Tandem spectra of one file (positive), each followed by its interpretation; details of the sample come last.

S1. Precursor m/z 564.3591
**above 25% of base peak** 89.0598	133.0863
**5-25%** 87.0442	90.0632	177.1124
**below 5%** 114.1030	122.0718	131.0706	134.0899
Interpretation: C24H50O13, [M+NH4]+: dodecaethylene glycol or an isomer (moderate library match). C(COCCOCCOCCOCCOCCOCCOCCOCCOCCOCCO)OCCO. Eluted at 187 s.
Peaks: 87.0442: C4H7O2+ | 89.0598: C4H9O2+ | 131.0706: C6H11O3+ | 133.0863: C6H13O3+ | 177.1124: C8H17O4+

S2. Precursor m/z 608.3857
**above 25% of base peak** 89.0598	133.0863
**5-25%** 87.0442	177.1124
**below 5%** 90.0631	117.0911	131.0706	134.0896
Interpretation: [M+NH4]+ of C26H54O14. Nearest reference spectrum HO-PEG13-OH, OCCOCCOCCOCCOCCOCCOCCOCCOCCOCCOCCOCCOCCO; the fit is partial, so an isomer is as likely. Eluted at 191 s.
Peaks: 87.0442: C4H7O2+ | 89.0598: C4H9O2+ | 117.0911: C6H13O2+ | 133.0863: C6H13O3+ | 177.1124: C8H17O4+

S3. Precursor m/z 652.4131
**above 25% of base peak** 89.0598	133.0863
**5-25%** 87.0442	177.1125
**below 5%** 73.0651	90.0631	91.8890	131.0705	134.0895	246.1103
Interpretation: Tentative: HO-PEG14-OH (C28H58O15, [M+NH4]+), OCCOCCOCCOCCOCCOCCOCCOCCOCCOCCOCCOCCOCCOCCO, or a close isomer. Eluted at 191 s.
Peaks: 73.0651: C4H9O+ | 87.0442: C4H7O2+ | 89.0598: C4H9O2+ | 131.0705: C6H11O3+ | 133.0863: C6H13O3+ | 177.1125: C8H17O4+

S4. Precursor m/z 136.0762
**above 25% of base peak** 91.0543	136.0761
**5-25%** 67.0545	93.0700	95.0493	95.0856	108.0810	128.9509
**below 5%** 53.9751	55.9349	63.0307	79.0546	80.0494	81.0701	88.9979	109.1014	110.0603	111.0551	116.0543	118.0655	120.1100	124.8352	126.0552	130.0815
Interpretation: The ion is C8H10NO+. Eluted at 201 s.
Peaks: 67.0545: C5H7+ (C3H3NO lost) | 79.0546: C6H7+ (C2H3NO lost) | 80.0494: C5H6N+ (C3H4O lost) | 81.0701: C6H9+ (C2HNO lost) | 91.0543: C7H7+ (CH3NO lost) | 93.0700: C7H9+ (HNCO lost) | 95.0493: C6H7O+ (C2H3N lost) | 108.0810: C7H10N+ (CO lost) | 110.0603: C6H8NO+ (C2H2 lost) | 118.0655: C8H8N+ (H2O lost) | 136.0761: C8H10NO+ precursor

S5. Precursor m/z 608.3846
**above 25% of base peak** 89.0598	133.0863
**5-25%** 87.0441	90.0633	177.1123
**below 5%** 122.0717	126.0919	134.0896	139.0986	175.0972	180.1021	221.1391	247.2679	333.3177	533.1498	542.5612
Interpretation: Formula C26H54O14, ion [M+NH4]+. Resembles HO-PEG13-OH (OCCOCCOCCOCCOCCOCCOCCOCCOCCOCCOCCOCCOCCO) but not peak for peak; possibly an isomer. Eluted at 202 s.
Peaks: 87.0441: C4H7O2+ | 89.0598: C4H9O2+ | 133.0863: C6H13O3+ | 177.1123: C8H17O4+ | 221.1391: C10H21O5+

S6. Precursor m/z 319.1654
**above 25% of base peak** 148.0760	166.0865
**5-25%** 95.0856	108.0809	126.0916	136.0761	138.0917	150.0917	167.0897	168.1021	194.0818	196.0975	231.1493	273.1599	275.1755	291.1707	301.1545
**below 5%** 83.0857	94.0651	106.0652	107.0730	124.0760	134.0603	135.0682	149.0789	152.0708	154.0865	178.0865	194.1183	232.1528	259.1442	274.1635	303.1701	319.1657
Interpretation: Ion C17H23N2O4+, likely [M+H]+ of C17H22N2O4; structure open. Eluted at 205 s.
Peaks: 95.0856: C7H11+ | 108.0809: C7H10N+ | 126.0916: C7H12NO+ (C10H11NO3 lost) | 136.0761: C8H10NO+ (C9H13NO3 lost) | 138.0917: C8H12NO+ (C9H11NO3 lost) | 148.0760: C9H10NO+ (C8H13NO3 lost) | 150.0917: C9H12NO+ (C8H11NO3 lost) | 166.0865: C9H12NO2+ (C8H11NO2 lost) | 168.1021: C9H14NO2+ (C8H9NO2 lost) | 178.0865: C10H12NO2+ (C7H11NO2 lost) | 194.0818: C10H12NO3+ (C7H11NO lost) | 196.0975: C10H14NO3+ (C7H9NO lost) | 231.1493: C14H19N2O+ (C3H4O3 lost) | 273.1599: C16H21N2O2+ (CH2O2 lost) | 275.1755: C16H23N2O2+ (CO2 lost) | 291.1707: C16H23N2O3+ (CO lost) | 301.1545: C17H21N2O3+ (H2O lost) | 319.1657: C17H23N2O4+ precursor

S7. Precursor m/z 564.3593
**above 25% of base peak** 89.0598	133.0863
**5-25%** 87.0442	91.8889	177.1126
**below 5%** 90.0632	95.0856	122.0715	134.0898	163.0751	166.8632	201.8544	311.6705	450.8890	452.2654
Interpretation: Level 3: C24H50O13 | [M+NH4]+ | dodecaethylene glycol or isomer | OCCOCCOCCOCCOCCOCCOCCOCCOCCOCCOCCOCCO. Eluted at 220 s.
Peaks: 87.0442: C4H7O2+ | 89.0598: C4H9O2+ | 133.0863: C6H13O3+ | 177.1126: C8H17O4+

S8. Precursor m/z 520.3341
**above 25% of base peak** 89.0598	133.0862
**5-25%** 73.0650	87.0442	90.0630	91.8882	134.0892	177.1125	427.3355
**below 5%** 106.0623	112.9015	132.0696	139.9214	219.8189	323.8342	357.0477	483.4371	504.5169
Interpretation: C22H46O12, seen as [M+NH4]+; assigned to undecaethylene glycol, OCCOCCOCCOCCOCCOCCOCCOCCOCCOCCOCCO. Eluted at 223 s.
Structure candidates for C22H46O12 [M+NH4]+, most likely first: 0.93 undecaethylene glycol, OCCOCCOCCOCCOCCOCCOCCOCCOCCOCCOCCO | 0.07 other
Peaks: 73.0650: C4H9O+ | 87.0442: C4H7O2+ | 89.0598: C4H9O2+ from *CCOCCO | 133.0862: C6H13O3+ from *CCOCCOCCO | 177.1125: C8H17O4+ from *CCOCCOCCOCCO

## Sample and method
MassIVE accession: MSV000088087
